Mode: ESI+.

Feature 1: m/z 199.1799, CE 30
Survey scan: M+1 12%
- 57.0344 (0.044) = C3H5O+
- 69.0706 (0.126) = C5H9+
- 70.9987 (0.051)
- 72.0451 (0.096) = C3H6NO+
- 73.0407 (0.296) = C2H5N2O+
- 74.0970 (1.000) = C4H12N+
- 81.0707 (0.107) = C6H9+
- 83.0861 (0.137) = C6H11+
- 93.0706 (0.053) = C7H9+
- 95.0862 (0.062) = C7H11+
- 97.0653 (0.044) = C6H9O+
- 100.0759 (0.344) = C5H10NO+ (C6H13N lost)
- 106.9640 (0.044)
- 107.0858 (0.103) = C8H11+ (C3H12N2O lost)
- 111.1173 (0.097) = C8H15+ (C3H8N2O lost)
- 121.1021 (0.095) = C9H13+ (C2H10N2O lost)
- 123.1178 (0.071) = C9H15+ (C2H8N2O lost)
- 135.1172 (0.084) = C10H15+ (CH8N2O lost)
- 139.0753 (0.052)
- 152.9698 (0.045)
- 163.1481 (0.101)
- 199.1806 (0.799) = precursor
Call: Likely formula C11H22N2O ([M+H]+, ion C11H23N2O+). RT 12.4 min.
Ranked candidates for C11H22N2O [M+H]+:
3-cyclohexyl-1,1-diethylurea, CCN(CC)C(=O)NC1CCCCC1: 10%
none of these: 90%

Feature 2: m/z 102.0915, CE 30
- 57.0708 (0.053) = C4H9+ (CH3NO lost)
- 58.0659 (0.389) = C3H8N+ (C2H4O lost)
- 72.0816 (0.159) = C4H10N+ (CH2O lost)
- 74.0970 (1.000) = C4H12N+ (CO lost)
- 87.0688 (0.040)
Call: Ion formula C5H12NO+; adduct and structure open. RT 12.7 min.

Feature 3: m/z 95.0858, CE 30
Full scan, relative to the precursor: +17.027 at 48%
- 55.0551 (0.160) = C4H7+ (C3H4 lost)
- 67.0550 (0.722) = C5H7+ (C2H4 lost)
- 68.0503 (0.113)
- 95.0861 (1.000) = precursor
Call: Ion formula C7H11+; adduct and structure open. RT 12.5 min.

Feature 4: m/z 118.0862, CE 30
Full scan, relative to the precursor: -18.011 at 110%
- 55.0551 (0.065) = C4H7+ (CH5NO2 lost)
- 56.9431 (0.084)
- 57.0708 (0.101) = C4H9+ (CH3NO2 lost)
- 58.0659 (0.103) = C3H8N+ (C2H4O2 lost)
- 59.0738 (0.062)
- 63.9019 (0.049)
- 72.0816 (1.000) = C4H10N+ (CH2O2 lost)
- 72.9431 (0.049)
- 84.9604 (0.414)
- 86.0969 (0.087)
- 87.1105 (0.055)
- 90.9488 (0.055)
- 91.0549 (0.461)
- 102.9706 (0.069)
- 104.9643 (0.152)
- 118.0870 (0.540) = precursor
Call: Ion formula C5H12NO2+; adduct and structure open. Class: Carboxylic acids and derivatives. RT 12.4 min.

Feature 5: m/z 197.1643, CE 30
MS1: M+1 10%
- 57.0708 (0.040)
- 69.0706 (0.053) = C5H9+
- 73.0402 (0.138) = C2H5N2O+
- 81.0707 (0.069) = C6H9+
- 88.9688 (0.035)
- 95.0862 (0.101) = C7H11+
- 98.0965 (0.177) = C6H12N+ (C5H9NO lost)
- 104.9644 (0.075)
- 105.9358 (0.040)
- 109.1014 (0.058) = C8H13+ (C3H8N2O lost)
- 113.0715 (0.044) = C5H9N2O+ (C6H12 lost)
- 121.1009 (0.044) = C9H13+ (C2H8N2O lost)
- 123.0813 (0.061) = C8H11O+ (C3H10N2 lost)
- 132.9583 (0.105)
- 137.1328 (0.230) = C10H17+ (CH4N2O lost)
- 141.1022 (0.066) = C7H13N2O+ (C4H8 lost)
- 149.9609 (0.042)
- 150.9706 (0.076)
- 154.1591 (1.000) = C10H20N+ (HNCO lost)
- 155.1626 (0.038)
- 179.1423 (0.044)
- 197.1645 (0.805) = precursor
Call: Ion formula C11H21N2O+; adduct and structure open. RT 12.4 min.

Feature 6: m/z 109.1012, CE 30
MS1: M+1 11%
- 55.0551 (0.074) = C4H7+ (C4H6 lost)
- 67.0551 (0.953) = C5H7+ (C3H6 lost)
- 72.0811 (0.095)
- 79.0549 (0.082) = C6H7+ (C2H6 lost)
- 81.0705 (0.391) = C6H9+ (C2H4 lost)
- 109.1012 (1.000) = precursor
Call: Ion formula C8H13+; adduct and structure open. RT 12.5 min.

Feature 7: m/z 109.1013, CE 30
- 67.0552 (1.000) = C5H7+ (C3H6 lost)
- 72.9437 (0.091)
- 79.0549 (0.115) = C6H7+ (C2H6 lost)
- 80.0502 (0.101)
- 81.0707 (0.384) = C6H9+ (C2H4 lost)
- 109.1014 (0.891) = precursor
Call: Ion formula C8H13+; adduct and structure open. RT 12.6 min.

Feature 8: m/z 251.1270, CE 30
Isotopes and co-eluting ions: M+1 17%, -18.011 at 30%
- 59.0501 (0.024)
- 85.0652 (0.069) = C5H9O+
- 86.0689 (0.037)
- 98.9844 (0.240)
- 121.0655 (0.042) = C8H9O+
- 123.0815 (0.037)
- 131.0496 (0.062) = C9H7O+
- 141.0007 (0.032)
- 149.0592 (0.469) = C9H9O2+
- 150.0620 (0.032)
- 191.1783 (0.025)
- 205.1225 (1.000) = C13H17O2+ (CH2O2 lost)
- 206.1266 (0.037)
- 219.0479 (0.078)
- 233.1165 (0.465)
- 234.1191 (0.035)
Call: Ion formula C14H19O4+; adduct and structure open. Another ion of the same compound would help confirm this. RT 12.5 min.

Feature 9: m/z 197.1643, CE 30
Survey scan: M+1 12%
- 57.0708 (0.064) = C4H9+
- 58.0659 (0.043) = C3H8N+
- 69.0706 (0.056) = C5H9+
- 73.0407 (0.219) = C2H5N2O+
- 81.0706 (0.151) = C6H9+
- 84.0812 (0.038) = C5H10N+
- 95.0861 (0.182) = C7H11+
- 98.0965 (0.037) = C6H12N+ (C5H9NO lost)
- 104.9644 (0.089)
- 109.1014 (0.079) = C8H13+ (C3H8N2O lost)
- 112.1118 (0.031) = C7H14N+ (C4H7NO lost)
- 119.0864 (0.034) = C9H11+ (C2H10N2O lost)
- 121.1009 (0.032) = C9H13+ (C2H8N2O lost)
- 123.0800 (0.080) = C8H11O+ (C3H10N2 lost)
- 127.0866 (0.032) = C6H11N2O+ (C5H10 lost)
- 132.9581 (0.128)
- 137.1327 (0.458) = C10H17+ (CH4N2O lost)
- 149.9609 (0.038)
- 150.9700 (0.097)
- 154.1590 (0.750) = C10H20N+ (HNCO lost)
- 161.1333 (0.031)
- 197.1645 (1.000) = precursor
Call: Likely formula C11H20N2O ([M+H]+, ion C11H21N2O+). RT 12.7 min.

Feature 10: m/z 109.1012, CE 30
- 67.0551 (1.000) = C5H7+ (C3H6 lost)
- 68.9830 (0.072)
- 72.0816 (0.124)
- 79.0549 (0.133) = C6H7+ (C2H6 lost)
- 80.0508 (0.073)
- 81.0709 (0.389) = C6H9+ (C2H4 lost)
- 88.8773 (0.072)
- 103.9638 (0.073)
- 109.1011 (0.911) = precursor
Call: Ion formula C8H13+; adduct and structure open. RT 12.3 min.

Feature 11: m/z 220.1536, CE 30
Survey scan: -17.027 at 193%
- 53.0394 (0.289) = C4H5+
- 83.0861 (0.237) = C6H11+
- 90.0555 (0.118)
- 95.0501 (0.123) = C6H7O+
- 97.0653 (0.110) = C6H9O+
- 99.0807 (0.132) = C6H11O+
- 111.0809 (0.241) = C7H11O+
- 115.0751 (0.129) = C6H11O2+
- 137.1069 (0.344)
- 139.0753 (0.380) = C8H11O2+ (C2H11NO2 lost)
- 141.0009 (0.793)
- 142.0033 (0.186)
- 143.1075 (0.140) = C8H15O2+ (C2H7NO2 lost)
- 157.0868 (0.159) = C8H13O3+ (C2H9NO lost)
- 161.0965 (0.167)
- 163.1107 (0.148)
- 167.1066 (0.115) = C10H15O2+ (2 H2O + NH3 lost)
- 171.1024 (0.223) = C9H15O3+ (CH7NO lost)
- 176.1445 (0.125)
- 189.1121 (1.000) = C9H17O4+ (CH5N lost)
- 203.1448 (0.153)
- 205.1589 (0.220)
Call: Likely formula C10H18O4 ([M+NH4]+, ion C10H22NO4+). RT 12.2 min.

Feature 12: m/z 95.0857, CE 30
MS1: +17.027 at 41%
- 55.0551 (0.172) = C4H7+ (C3H4 lost)
- 67.0551 (0.713) = C5H7+ (C2H4 lost)
- 93.0706 (0.138)
- 95.0861 (1.000) = precursor
Call: Ion formula C7H11+; adduct and structure open. RT 12.7 min.

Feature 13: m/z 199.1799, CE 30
- 69.0706 (0.123) = C5H9+
- 71.0498 (0.047) = C4H7O+
- 72.0451 (0.084) = C3H6NO+
- 73.0408 (0.305) = C2H5N2O+
- 74.0971 (1.000) = C4H12N+
- 81.0706 (0.069) = C6H9+
- 83.0861 (0.154) = C6H11+
- 85.0659 (0.040) = C5H9O+
- 95.0862 (0.084) = C7H11+
- 97.0653 (0.058) = C6H9O+
- 100.0760 (0.349) = C5H10NO+ (C6H13N lost)
- 106.9640 (0.071)
- 107.0861 (0.092) = C8H11+ (C3H12N2O lost)
- 111.1174 (0.112) = C8H15+ (C3H8N2O lost)
- 121.1009 (0.072) = C9H13+ (C2H10N2O lost)
- 123.1178 (0.043) = C9H15+ (C2H8N2O lost)
- 125.0965 (0.055) = C8H13O+ (C3H10N2 lost)
- 135.1174 (0.049) = C10H15+ (CH8N2O lost)
- 139.0753 (0.051)
- 163.1483 (0.058)
- 182.1547 (0.234) = C11H20NO+ (NH3 lost)
- 199.1806 (0.866) = precursor
Call: Likely formula C11H22N2O ([M+H]+, ion C11H23N2O+). RT 12.6 min.
Ranked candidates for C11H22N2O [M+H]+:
3-cyclohexyl-1,1-diethylurea, CCN(CC)C(=O)NC1CCCCC1: 10%
none of these: 90%

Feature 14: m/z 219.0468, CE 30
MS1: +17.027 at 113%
- 53.0393 (0.290) = C4H5+
- 57.0708 (0.057)
- 69.0711 (0.028)
- 72.0451 (0.028)
- 73.0656 (0.095)
- 77.0389 (0.040) = C6H5+ phenyl
- 83.0868 (0.030)
- 95.0501 (0.172) = C6H7O+
- 105.0449 (0.174)
- 109.1013 (0.037)
- 134.9819 (0.030)
- 137.1068 (0.118)
- 141.0005 (1.000) = C6H5O2S+ from *S(=O)(=O)c1ccccc1
- 148.0375 (0.033)
- 149.0610 (0.067) = C9H9O2+ (C3H2S lost)
- 159.1174 (0.039)
- 177.0929 (0.040)
- 203.1448 (0.043)
- 219.0480 (0.730) = precursor
Call: C12H10O2S, seen as [M+H]+; assigned to Diphenylsulfone, O=S(=O)(c1ccccc1)c1ccccc1. Class: Benzene and substituted derivatives. RT 12.8 min.
Ranked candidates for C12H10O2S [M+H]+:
Diphenylsulfone, O=S(=O)(c1ccccc1)c1ccccc1: 91%
none of these: 9%

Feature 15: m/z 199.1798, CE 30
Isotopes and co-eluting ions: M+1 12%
- 57.0708 (0.064) = C4H9+
- 69.0707 (0.194) = C5H9+
- 71.0498 (0.059) = C4H7O+
- 72.0452 (0.127) = C3H6NO+
- 73.0402 (0.285) = C2H5N2O+
- 74.0971 (1.000) = C4H12N+
- 81.0707 (0.091) = C6H9+
- 83.0862 (0.190) = C6H11+
- 85.0652 (0.064) = C5H9O+
- 93.0706 (0.074) = C7H9+
- 95.0863 (0.121) = C7H11+
- 97.1017 (0.088) = C7H13+
- 100.0759 (0.379) = C5H10NO+ (C6H13N lost)
- 107.0855 (0.090) = C8H11+ (C3H12N2O lost)
- 111.1174 (0.090) = C8H15+ (C3H8N2O lost)
- 121.1011 (0.101) = C9H13+ (C2H10N2O lost)
- 123.1166 (0.083) = C9H15+ (C2H8N2O lost)
- 135.1174 (0.059) = C10H15+ (CH8N2O lost)
- 139.0753 (0.053)
- 163.1479 (0.130)
- 181.1581 (0.079)
- 199.1806 (0.839) = precursor
Call: Likely formula C11H22N2O ([M+H]+, ion C11H23N2O+). RT 12.2 min.
Ranked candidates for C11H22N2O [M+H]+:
3-cyclohexyl-1,1-diethylurea, CCN(CC)C(=O)NC1CCCCC1: 10%
none of these: 90%

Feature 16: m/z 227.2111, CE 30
- 61.0405 (0.122)
- 69.0706 (0.077) = C5H9+
- 71.0862 (0.048) = C5H11+
- 73.0402 (1.000) = C2H5N2O+
- 81.0706 (0.067) = C6H9+
- 83.0861 (0.115) = C6H11+
- 91.0550 (0.064) = C7H7+
- 95.0862 (0.088) = C7H11+
- 97.1016 (0.079) = C7H13+
- 99.0807 (0.052) = C6H11O+
- 109.1013 (0.104) = C8H13+
- 111.1175 (0.096) = C8H15+
- 121.1009 (0.088) = C9H13+
- 123.0802 (0.082) = C8H11O+
- 149.1318 (0.049)
- 167.1066 (0.045)
- 184.1005 (0.083)
- 184.2048 (0.052)
- 191.1056 (0.049)
- 209.1544 (0.048)
- 210.1852 (0.649) = C13H24NO+ (NH3 lost)
- 227.2123 (0.676) = precursor
Call: Ion formula C13H27N2O+; adduct and structure open. RT 12.3 min.

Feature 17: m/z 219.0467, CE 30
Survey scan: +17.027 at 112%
- 53.0394 (0.258) = C4H5+
- 55.0183 (0.031)
- 57.0708 (0.034)
- 71.0498 (0.027)
- 73.0656 (0.093)
- 77.0396 (0.040)
- 87.9415 (0.027)
- 95.0492 (0.143) = C6H7O+
- 97.0653 (0.046)
- 98.9508 (0.028)
- 105.0449 (0.126)
- 109.1012 (0.148)
- 137.1067 (0.185)
- 141.0006 (1.000) = C6H5O2S+ from *S(=O)(=O)c1ccccc1
- 149.0973 (0.042)
- 159.1174 (0.040)
- 173.1328 (0.036)
- 219.0480 (0.755) = precursor
Call: C12H10O2S, seen as [M+H]+; assigned to Diphenylsulfone, O=S(=O)(c1ccccc1)c1ccccc1. Class: Benzene and substituted derivatives. RT 12.4 min.
Ranked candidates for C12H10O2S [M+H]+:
Diphenylsulfone, O=S(=O)(c1ccccc1)c1ccccc1: 90%
none of these: 10%

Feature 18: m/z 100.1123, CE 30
- 55.0552 (0.913) = C4H7+ (C2H7N lost)
- 56.0506 (0.124) = C3H6N+ (C3H8 lost)
- 58.0294 (0.246)
- 59.0501 (0.128)
- 69.0341 (0.188)
- 72.0451 (0.127)
- 82.0655 (0.085)
- 83.0861 (1.000) = C6H11+ (NH3 lost)
- 93.9938 (0.049)
Call: Likely formula C6H13N ([M+H]+, ion C6H14N+). RT 12.4 min.
Ranked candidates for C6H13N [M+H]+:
Cyclohexylamine, NC1CCCCC1: 27%
none of these: 73%

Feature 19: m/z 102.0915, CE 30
- 55.0550 (0.037)
- 57.0708 (0.062) = C4H9+ (CH3NO lost)
- 58.0659 (0.407) = C3H8N+ (C2H4O lost)
- 69.9588 (0.042)
- 72.0816 (0.156) = C4H10N+ (CH2O lost)
- 74.0970 (1.000) = C4H12N+ (CO lost)
- 87.0687 (0.061)
Call: Ion formula C5H12NO+; adduct and structure open. RT 12.4 min.

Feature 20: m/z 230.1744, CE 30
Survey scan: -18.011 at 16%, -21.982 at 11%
- 57.0708 (0.063) = C4H9+
- 69.0707 (0.092) = C5H9+
- 81.0706 (0.087) = C6H9+
- 83.0861 (0.074) = C6H11+
- 88.0761 (0.064)
- 95.0862 (0.106) = C7H11+
- 97.0654 (0.117) = C6H9O+
- 107.0856 (0.091) = C8H11+
- 109.1013 (0.075) = C8H13+
- 121.1022 (0.058) = C9H13+
- 135.1173 (0.511) = C10H15+ (C2H9NO3 lost)
- 149.1335 (0.066) = C11H17+ (CH7NO3 lost)
- 152.1435 (0.103) = C10H18N+ (C2H6O3 lost)
- 153.1277 (0.423) = C10H17O+ (C2H7NO2 lost)
- 163.1128 (0.135) = C11H15O+ (CH9NO2 lost)
- 166.1600 (0.059) = C11H20N+ (CH2O2 + H2O lost)
- 170.1531 (0.096)
- 180.1378 (0.097)
- 181.1234 (0.059) = C11H17O2+ (CH7NO lost)
- 198.1500 (1.000) = C11H20NO2+ (CH4O lost)
- 199.1513 (0.052)
- 212.1640 (0.294)
Call: Ion formula C12H24NO3+; adduct and structure open. RT 12.4 min.

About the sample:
Species: Homo sapiens
Instrument: Agilent 6545 QTOF
Extract: 80% methanol
Material: breast cancer cells
Genotype: control (empty vector)
Strain: MDA-MB-231
Run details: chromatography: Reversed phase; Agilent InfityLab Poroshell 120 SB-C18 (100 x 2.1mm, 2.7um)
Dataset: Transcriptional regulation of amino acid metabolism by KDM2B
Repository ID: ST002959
